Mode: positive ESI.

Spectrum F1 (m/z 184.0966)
184.096 999 C9H14NO3+ (precursor)
139.075 392 C8H11O2+ (loss of CH3NO)
125.059 317 C7H9O2+ (loss of C2H5NO)
167.070 223 C9H11O3+ (loss of NH3)
142.050 127 C6H8NO3+ (loss of C3H6)
84.959 120
166.085 109 C9H12NO2+ (loss of H2O)
121.101 97
81.070 77 C6H9+
123.044 65 C7H7O2+ (loss of C2H7NO)
ID: Ion formula C9H14NO3+; adduct and structure open. (p = 1.00). Retention 3.2 min.

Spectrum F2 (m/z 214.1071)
172.097 999 C8H14NO3+ (loss of C2H2O)
214.107 201 C10H16NO4+ (precursor)
57.070 106 C4H9+
86.096 78 C5H12N+
85.065 74 C5H9O+
173.100 45
196.096 28
154.086 27
149.940 27
129.091 25
ID: Ion formula C10H16NO4+; adduct and structure open. (p = 1.00). Retention 3.3 min.

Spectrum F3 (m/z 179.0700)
179.070 999 C10H11O3+ (precursor)
161.059 680 C10H9O2+ (loss of H2O)
133.065 437 C9H9O+ (loss of CH2O2)
95.049 430 C6H7O+ (loss of C4H4O2)
119.049 372 C8H7O+ (loss of C2H4O2)
120.044 371
105.070 334 C8H9+ (loss of C2H2O3)
56.965 296
135.044 222 C8H7O2+ (loss of C2H4O)
91.054 155 C7H7+ (loss of C3H4O3)
ID: Ion C10H11O3+, likely [M+H]+ of C10H10O3; structure open. (p = 0.88). Retention 3.3 min.

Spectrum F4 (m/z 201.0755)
187.060 999 C8H11O5+ (loss of CH2)
83.049 736 C5H7O+
169.049 561 C8H9O4+ (loss of CH4O)
55.054 141 C4H7+
201.075 82 C9H13O5+ (precursor)
188.063 45
165.091 41
170.053 27
125.023 26
183.104 22
ID: Ion C9H13O5+, likely [M+H]+ of C9H12O5; structure open. (p = 0.99). Retention 3.4 min.

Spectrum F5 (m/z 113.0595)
113.059 999 C6H9O2+ (precursor)
69.033 622 C4H5O+ (loss of C2H4O)
96.081 88
67.054 54 C5H7+ (loss of CH2O2)
79.054 53
70.029 45
69.070 40 C5H9+ (loss of CO2)
96.008 37
95.049 33 C6H7O+ (loss of H2O)
68.049 31
ID: Ion formula C6H9O2+; adduct and structure open. (p = 1.00). Retention 3.4 min.
Candidates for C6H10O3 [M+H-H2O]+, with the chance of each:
- (Hydroxyethyl)methacrylate, C=C(C)C(=O)OCCO 39%
- other 61%

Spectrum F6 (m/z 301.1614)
163.072 999 C6H7N6+
177.088 171
225.109 128 C8H13N6O2+ (loss of C3H8O2)
195.099 92 C7H11N6O+
239.125 80 C9H15N6O2+ (loss of C2H6O2)
207.098 78 C8H11N6O+ (loss of C3H10O3)
165.088 55 C6H9N6+
151.072 39
164.077 35
139.072 28
ID: Ion C11H21N6O4+, likely [M+H]+ of C11H20N6O4; structure open. (p = 0.94). Retention 3.5 min.
Candidates, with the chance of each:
- COCNc1nc(N(CO)COC)nc(N(CO)COC)n1 as [M+H-H2O]+ 18%
- COCNc1nc(NC(C)=O)nc(N(COC)COC)n1 as [M+H]+ 7%
- COCN(CO)c1nc(NCO)nc(N(COC)COC)n1 as [M+H-H2O]+ 6%
- COCNc1nc(N(C)COC)nc(N(C=O)COC)n1 as [M+H]+ 4%
- other 65%

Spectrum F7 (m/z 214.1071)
172.096 999 C8H14NO3+ (loss of C2H2O)
214.107 202 C10H16NO4+ (precursor)
57.070 121 C4H9+
86.096 79 C5H12N+
85.065 66 C5H9O+
173.100 47
196.096 35
81.070 30
154.086 27
95.085 25
ID: Ion formula C10H16NO4+; adduct and structure open. (p = 1.00). Retention 3.5 min.

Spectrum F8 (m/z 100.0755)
100.075 999 C5H10NO+ (precursor)
83.049 137 C5H7O+ (loss of NH3)
55.054 132 C4H7+ (loss of CH3NO)
57.070 128 C4H9+ (loss of HNCO)
58.029 22 C2H4NO+ (loss of C3H6)
69.033 18 C4H5O+ (loss of CH5N)
72.081 13 C4H10N+ (loss of CO)
82.065 7 C5H8N+ (loss of H2O)
ID: Ion formula C5H10NO+; adduct and structure open. (p = 1.00). Retention 3.5 min.

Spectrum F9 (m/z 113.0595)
113.059 999 C6H9O2+ (precursor)
69.033 641 C4H5O+ (loss of C2H4O)
96.081 104
67.054 63 C5H7+ (loss of CH2O2)
79.054 62
70.029 61
69.070 45 C5H9+ (loss of CO2)
95.049 41 C6H7O+ (loss of H2O)
96.008 36
71.049 31 C4H7O+ (loss of C2H2O)
ID: Ion formula C6H9O2+; adduct and structure open. (p = 1.00). Retention 3.6 min.
Candidates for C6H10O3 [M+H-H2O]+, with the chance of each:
- (Hydroxyethyl)methacrylate, C=C(C)C(=O)OCCO 39%
- other 61%

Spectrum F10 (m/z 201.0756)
187.060 999 C8H11O5+ (loss of CH2)
83.049 727 C5H7O+
169.049 552 C8H9O4+ (loss of CH4O)
55.054 145 C4H7+
165.091 130
123.044 111 C7H7O2+ (loss of C2H6O3)
157.057 93
183.103 92
201.075 75 C9H13O5+ (precursor)
131.974 67
ID: Ion C9H13O5+, likely [M+H]+ of C9H12O5; structure open. (p = 0.97). Retention 3.6 min.

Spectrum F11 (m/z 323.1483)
287.127 999 C17H19O4+ (loss of 2 H2O)
193.049 960 C10H9O4+
269.117 846 C17H17O3+ (loss of 3 H2O)
274.998 798
207.065 690 C11H11O4+
175.075 582 C11H11O2+
165.055 552 C9H9O3+
191.070 534 C11H11O3+
237.075 493 C12H13O5+ (loss of C5H10O)
261.110 476
ID: Ion C17H23O6+, likely [M+H]+ of C17H22O6; structure open. (p = 0.99). Retention 3.6 min.
Candidates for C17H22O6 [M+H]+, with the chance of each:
- 5'-hydroxy-asperentin-8-O-methylether, COc1cc(O)cc2c1C(=O)OC(CC1CCC(O)C(C)O1)C2 21%
- other 79%

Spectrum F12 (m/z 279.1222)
243.101 999 C15H15O3+ (loss of 2 H2O)
261.112 854 C15H17O4+ (loss of H2O)
193.049 766 C10H9O4+ (loss of C5H10O)
181.049 660 C9H9O4+ (loss of C6H10O)
175.075 655 C11H11O2+
217.122 647 C14H17O2+ (loss of CH2O3)
165.054 545 C9H9O3+
215.106 433 C14H15O2+ (loss of CH2O2 + H2O)
225.090 390 C15H13O2+ (loss of 3 H2O)
137.059 280 C8H9O2+
ID: Ion C15H19O5+, likely [M+H]+ of C15H18O5; structure open. (p = 0.96). Retention 3.6 min.

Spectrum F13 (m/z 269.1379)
57.070 999 C4H9+
167.070 988 C9H11O3+
269.139 424 C14H21O5+ (precursor)
251.127 404 C14H19O4+ (loss of H2O)
125.023 148 C6H5O3+
85.065 145 C5H9O+
141.054 126 C7H9O3+
177.088 112
209.116 104 C12H17O3+ (loss of C2H4O2)
225.111 102 C12H17O4+ (loss of C2H4O)
ID: Ion formula C14H21O5+; adduct and structure open. (p = 0.95). Retention 3.6 min.

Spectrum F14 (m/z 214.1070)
172.096 999 C8H14NO3+ (loss of C2H2O)
214.107 216 C10H16NO4+ (precursor)
135.117 131
57.070 119 C4H9+
95.085 85 C7H11+
85.065 79 C5H9O+
86.096 77 C5H12N+
153.127 75
81.070 49 C6H9+
173.100 46
ID: Ion formula C10H16NO4+; adduct and structure open. (p = 1.00). Retention 3.6 min.

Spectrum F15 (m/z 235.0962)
235.096 999 C13H15O4+ (precursor)
151.039 369 C8H7O3+ (loss of C5H8O)
207.101 266 C12H15O3+ (loss of CO)
217.085 255 C13H13O3+ (loss of H2O)
137.059 220 C8H9O2+ (loss of C5H6O2)
189.091 173 C12H13O2+ (loss of CH2O2)
191.070 97 C11H11O3+ (loss of C2H4O)
69.033 61 C4H5O+
174.067 39 C11H10O2+•
165.054 36 C9H9O3+ (loss of C4H6O)
ID: Ion formula C13H15O4+; adduct and structure open. (p = 1.00). Retention 3.7 min.

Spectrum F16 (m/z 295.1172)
191.070 999 C11H11O3+
259.096 657 C15H15O4+ (loss of 2 H2O)
277.106 650 C15H17O5+ (loss of H2O)
219.065 458 C12H11O4+ (loss of C3H8O2)
217.085 288 C13H13O3+ (loss of C2H6O3)
177.054 115 C10H9O3+
137.059 83 C8H9O2+
235.096 77 C13H15O4+ (loss of C2H4O2)
241.085 75 C15H13O3+ (loss of 3 H2O)
193.049 63 C10H9O4+
ID: Ion C15H19O6+, likely [M+H]+ of C15H18O6; structure open. (p = 0.99). Retention 3.7 min.

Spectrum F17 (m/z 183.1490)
72.081 999 C4H10N+
100.075 643 C5H10NO+ (loss of C5H9N)
57.070 227 C4H9+
156.138 141 C9H18NO+ (loss of HCN)
139.075 76
83.049 71 C5H7O+
125.059 59
113.964 58
123.044 45
167.070 45
ID: Ion formula C10H19N2O+; adduct and structure open. (p = 1.00). Retention 3.7 min.

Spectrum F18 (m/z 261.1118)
243.101 999 C15H15O3+ (loss of H2O)
261.111 561 C15H17O4+ (precursor)
225.090 454 C15H13O2+ (loss of 2 H2O)
181.049 374 C9H9O4+ (loss of C6H8)
215.106 354 C14H15O2+ (loss of CH2O2)
179.034 225 C9H7O4+ (loss of C6H10)
193.049 201 C10H9O4+ (loss of C5H8)
217.122 171 C14H17O2+ (loss of CO2)
175.075 163 C11H11O2+ (loss of C4H6O2)
165.054 160 C9H9O3+ (loss of C6H8O)
ID: Ion formula C15H17O4+; adduct and structure open. (p = 1.00). Retention 3.8 min.

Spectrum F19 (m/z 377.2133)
177.088 999 C7H9N6+
207.098 954 C8H11N6O+
163.072 430 C6H7N6+
283.151 270 C11H19N6O3+ (loss of C3H10O3)
269.135 178
239.125 129
253.140 48
208.102 46
178.092 42
301.161 24 C11H21N6O4+ (loss of C3H8O2)
ID: Level 2: C14H28N6O6 | [M+H]+ | COCN(COC)c1nc(N(CO)COC)nc(N(COC)COC)n1. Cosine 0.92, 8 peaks. Retention 3.8 min.

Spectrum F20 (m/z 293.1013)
257.080 999 C15H13O4+ (loss of 2 H2O)
275.091 203 C15H15O5+ (loss of H2O)
229.086 197 C14H13O3+ (loss of CH2O2 + H2O)
258.084 83
293.101 49 C15H17O6+ (precursor)
201.091 45 C13H13O2+ (loss of C2H4O4)
239.070 39 C15H11O3+ (loss of 3 H2O)
243.064 35
181.049 35
197.059 32 C13H9O2+ (loss of C2H8O4)
ID: Level 3: C15H16O6 | [M+H]+ | Altenuene or isomer | COc1cc(O)c2c(c1)C1=CC(O)C(O)CC1(C)OC2=O. Retention 3.9 min.

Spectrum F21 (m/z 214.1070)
172.096 999 C8H14NO3+ (loss of C2H2O)
214.107 211 C10H16NO4+ (precursor)
57.070 125 C4H9+
85.065 81 C5H9O+
86.096 73 C5H12N+
149.132 59
173.100 43
95.085 37
196.096 34
81.070 30
ID: Ion formula C10H16NO4+; adduct and structure open. (p = 1.00). Retention 3.9 min.

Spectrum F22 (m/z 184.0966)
184.096 999 C9H14NO3+ (precursor)
72.081 540 C4H10N+
139.075 408 C8H11O2+ (loss of CH3NO)
100.075 371 C5H10NO+ (loss of C4H4O2)
125.059 301 C7H9O2+ (loss of C2H5NO)
167.070 245 C9H11O3+ (loss of NH3)
57.070 136 C4H9+
166.085 92 C9H12NO2+ (loss of H2O)
83.049 80 C5H7O+
123.044 61 C7H7O2+ (loss of C2H7NO)
ID: Ion C9H14NO3+, likely [M+H]+ of C9H13NO3; structure open. (p = 0.86). Retention 3.9 min.
Candidates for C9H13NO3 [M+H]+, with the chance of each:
- 3-Aipta, CC(=O)C1=C(O)C(C(C)C)NC1=O 25%
- 5-ethyl-3-(1-hydroxyethylidene)piperidine-2,4-dione, CCC1CNC(=O)C(=C(C)O)C1=O 9%
- other 66%

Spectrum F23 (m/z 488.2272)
488.226 999 C26H34NO8+ (precursor)
446.216 600 C24H32NO7+ (loss of C2H2O)
237.135 433 C13H19NO3+•
470.216 216 C26H32NO7+ (loss of H2O)
390.154 203 C20H24NO7+ (loss of C6H10O)
358.128 107 C19H20NO6+
447.219 101
372.143 92 C20H22NO6+
428.206 91 C24H30NO6+ (loss of C2H4O2)
314.103 63 C17H16NO5+
ID: Tentative composition C26H34NO8+. (p = 0.85). Retention 3.9 min.

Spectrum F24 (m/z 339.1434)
177.054 999 C10H9O3+
235.060 751 C12H11O5+
259.096 407 C15H15O4+ (loss of C2H8O3)
205.049 332 C11H9O4+
285.112 299 C17H17O4+ (loss of 3 H2O)
207.065 250 C11H11O4+
191.033 234 C10H7O4+
215.127 215 C11H19O4+
233.080 206 C13H13O4+
303.122 194 C17H19O5+ (loss of 2 H2O)
ID: Level 4: C17H22O7 | [M+H]+. Retention 3.9 min.

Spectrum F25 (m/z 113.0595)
113.059 999 C6H9O2+ (precursor)
69.033 627 C4H5O+ (loss of C2H4O)
96.081 99
67.054 57 C5H7+ (loss of CH2O2)
70.029 56
79.054 53
85.065 46 C5H9O+ (loss of CO)
69.070 39 C5H9+ (loss of CO2)
95.049 34 C6H7O+ (loss of H2O)
71.049 30 C4H7O+ (loss of C2H2O)
ID: Ion formula C6H9O2+; adduct and structure open. (p = 1.00). Retention 3.9 min.
Candidates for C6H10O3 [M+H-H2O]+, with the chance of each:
- (Hydroxyethyl)methacrylate, C=C(C)C(=O)OCCO 39%
- other 61%

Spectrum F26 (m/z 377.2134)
207.099 999 C8H11N6O+
177.088 935 C7H9N6+
163.072 432 C6H7N6+
283.151 248 C11H19N6O3+ (loss of C3H10O3)
333.052 210
269.135 193
239.125 156
208.102 75
178.092 62
184.169 58
ID: C14H28N6O6, [M+H]+: COCN(CO)c1nc(N(COC)COC)nc(N(COC)COC)n1 or an isomer (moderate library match). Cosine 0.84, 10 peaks. Retention 4.0 min.

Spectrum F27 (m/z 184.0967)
184.096 999 C9H14NO3+ (precursor)
139.075 380 C8H11O2+ (loss of CH3NO)
125.059 299 C7H9O2+ (loss of C2H5NO)
167.070 221 C9H11O3+ (loss of NH3)
72.081 215 C4H10N+
100.075 153 C5H10NO+ (loss of C4H4O2)
166.085 92 C9H12NO2+ (loss of H2O)
57.070 56 C4H9+
157.086 55 C8H13O3+ (loss of HCN)
81.070 51 C6H9+
ID: Ion formula C9H14NO3+; adduct and structure open. (p = 1.00). Retention 4.1 min.

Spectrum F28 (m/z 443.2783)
425.267 999 C27H37O4+ (loss of H2O)
443.278 340 C27H39O5+ (precursor)
121.065 217 C8H9O+
227.142 194 C16H19O+
407.257 190 C27H35O3+ (loss of 2 H2O)
329.210 188 C21H29O3+
179.106 180 C11H15O2+
426.271 174
165.091 133 C10H13O2+
109.065 123 C7H9O+
ID: Ion formula C27H39O5+; adduct and structure open. (p = 1.00). Retention 4.2 min.

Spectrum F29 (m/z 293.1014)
205.049 999 C11H9O4+ (loss of C4H8O2)
207.065 840 C11H11O4+ (loss of C4H6O2)
249.075 765 C13H13O5+ (loss of C2H4O)
177.054 435 C10H9O3+
275.091 138 C15H15O5+ (loss of H2O)
69.033 111 C4H5O+
233.080 102 C13H13O4+ (loss of C2H4O2)
257.080 98 C15H13O4+ (loss of 2 H2O)
205.083 94
206.053 69
ID: Ion C15H17O6+, likely [M+H]+ of C15H16O6; structure open. (p = 0.99). Retention 4.2 min.
Candidates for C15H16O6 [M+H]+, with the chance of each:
- Peneciraistin D, Cc1c(O)cc2cc(CC(=O)CC(C)O)oc(=O)c2c1O 15%
- COc1cc(O)c2c(=O)oc(CC(=O)CC(C)O)cc2c1 (in silico) 3%
- other 82%

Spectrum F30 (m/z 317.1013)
317.101 999 C17H17O6+ (precursor)
302.078 319 C16H14O6+•
285.075 238 C16H13O5+ (loss of CH4O)
257.080 236 C15H13O4+ (loss of C2H4O2)
287.055 142 C15H11O6+ (loss of C2H6)
242.057 52 C14H10O4+•
286.081 48
227.070 40 C14H11O3+ (loss of C3H6O3)
271.060 33 C15H11O5+ (loss of C2H6O)
211.075 32 C14H11O2+
ID: Level 3: related to the [M+H]+ ion of 3,4,6-trimethoxyphenanthrene-2,7-diol, COc1cc2c(ccc3cc(O)c(OC)c(OC)c32)cc1O, with +O (+15.9949 Da). That gives C17H16O6 ([M+H]+). The scaffold is a hypothesis. Retention 4.2 min.

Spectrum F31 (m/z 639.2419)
259.096 999 C15H15O4+
639.242 985 C34H39O12+ (precursor)
551.227 778 C31H35O9+ (loss of C3H4O3)
509.216 765 C29H33O8+
491.207 632 C29H31O7+
537.211 606 C30H33O9+
579.221 605 C32H35O10+ (loss of C2H4O2)
597.232 548 C32H37O11+ (loss of C2H2O)
519.201 475 C30H31O8+
477.191 474 C28H29O7+
ID: Level 3: C34H38O12 | [M+H]+ | CC(=O)OC1(C)C(=O)C2=COC3(C=C2C(=C2C(=O)C(C)(OC(C)=O)C(=O)C4=COC5(CCCC(C)O5)CC42)C1=O)CCCC(C)O3 or isomer. Retention 4.3 min.

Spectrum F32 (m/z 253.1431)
125.023 999 C6H5O3+
235.132 643 C14H19O3+ (loss of H2O)
141.054 464 C7H9O3+
95.085 319 C7H11+
69.033 141 C4H5O+
165.054 100 C9H9O3+ (loss of C5H12O)
83.049 89 C5H7O+
179.106 81 C11H15O2+ (loss of C3H6O2)
253.142 77 C14H21O4+ (precursor)
193.085 74 C11H13O3+ (loss of C3H8O)
ID: Ion formula C14H21O4+; adduct and structure open. (p = 1.00). Retention 4.3 min.

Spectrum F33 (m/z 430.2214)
430.221 999 C24H32NO6+ (precursor)
328.153 751 C19H22NO4+
386.195 202 C22H28NO5+ (loss of C2H4O)
412.211 147 C24H30NO5+ (loss of H2O)
374.159 129 C20H24NO6+ (loss of C4H8)
356.148 111 C20H22NO5+ (loss of C4H10O)
329.157 96
302.174 52 C18H24NO3+
214.107 52 C10H16NO4+
312.158 49 C19H22NO3+
ID: Tentative composition C24H32NO6+. (p = 0.81). Retention 4.3 min.

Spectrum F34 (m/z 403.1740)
303.122 999 C17H19O5+
403.174 139 C22H27O7+ (precursor)
304.125 107
253.049 78
323.127 67 C20H19O4+ (loss of C2H8O3)
295.132 41 C19H19O3+
341.137 33
227.070 30
225.054 23
243.065 22
ID: Ion C22H27O7+, likely [M+H]+ of C22H26O7; structure open. (p = 0.95). Retention 4.3 min.

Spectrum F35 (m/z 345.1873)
177.088 999 C7H9N6+
207.098 585
163.072 544 C6H7N6+
239.124 87 C9H15N6O2+
269.135 44 C10H17N6O3+ (loss of C3H8O2)
178.092 39
253.140 35
283.151 28
208.102 27
164.077 17
ID: Ion formula C13H25N6O5+; adduct and structure open. Another ion of the same compound would help confirm this. (p = 0.92). Retention 4.3 min.

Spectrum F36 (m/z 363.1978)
163.072 999 C6H7N6+
207.098 918
177.088 779 C7H9N6+
269.135 399 C10H17N6O3+ (loss of C3H10O3)
239.125 199
225.109 165
178.092 89
208.102 70
287.145 63 C10H19N6O4+ (loss of C3H8O2)
283.151 50 C11H19N6O3+ (loss of C2H8O3)
ID: Ion C13H27N6O6+, likely [M+H]+ of C13H26N6O6; structure open. Class: Organonitrogen compounds. (p = 0.94). Retention 4.3 min.
Candidates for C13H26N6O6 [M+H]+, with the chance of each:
- COCN(CO)c1nc(N(CO)COC)nc(N(COC)COC)n1 46%
- COCN(COC)c1nc(N(CO)CO)nc(N(COC)COC)n1 23%
- other 31%

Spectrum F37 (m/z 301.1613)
163.072 999 C6H7N6+
177.088 994
207.098 574 C8H11N6O+ (loss of C3H10O3)
239.125 129 C9H15N6O2+ (loss of C2H6O2)
269.135 61 C10H17N6O3+ (loss of CH4O)
225.109 39
178.092 38
164.077 31
208.102 26
163.039 24
ID: Ion C11H21N6O4+, likely [M+H]+ of C11H20N6O4; structure open. (p = 0.91). Retention 4.4 min.
Candidates, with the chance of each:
- COCNc1nc(N(CO)COC)nc(N(CO)COC)n1 as [M+H-H2O]+ 18%
- COCNc1nc(NC(C)=O)nc(N(COC)COC)n1 as [M+H]+ 7%
- COCN(CO)c1nc(NCO)nc(N(COC)COC)n1 as [M+H-H2O]+ 6%
- COCNc1nc(N(C)COC)nc(N(C=O)COC)n1 as [M+H]+ 4%
- other 65%

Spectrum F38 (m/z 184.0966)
184.096 999 C9H14NO3+ (precursor)
139.075 401 C8H11O2+ (loss of CH3NO)
125.060 300 C7H9O2+ (loss of C2H5NO)
167.070 237 C9H11O3+ (loss of NH3)
166.085 100 C9H12NO2+ (loss of H2O)
72.081 89 C4H10N+
100.075 72 C5H10NO+ (loss of C4H4O2)
157.086 58 C8H13O3+ (loss of HCN)
97.065 55 C6H9O+ (loss of C3H5NO2)
142.086 47 C7H12NO2+ (loss of C2H2O)
ID: Ion C9H14NO3+, likely [M+H]+ of C9H13NO3; structure open. (p = 0.93). Retention 4.4 min.
Candidates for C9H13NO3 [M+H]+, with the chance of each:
- 3-Aipta, CC(=O)C1=C(O)C(C(C)C)NC1=O 20%
- other 80%

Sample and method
Organism or sample type: Alternaria
Mass spectrometer: Q Exactive
Material: fungal culture extract
Extract: ethyl acetate
Time: 3 weeks
Method: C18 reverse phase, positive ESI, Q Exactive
Dataset: Chemical and Genetic Fungal Diversity
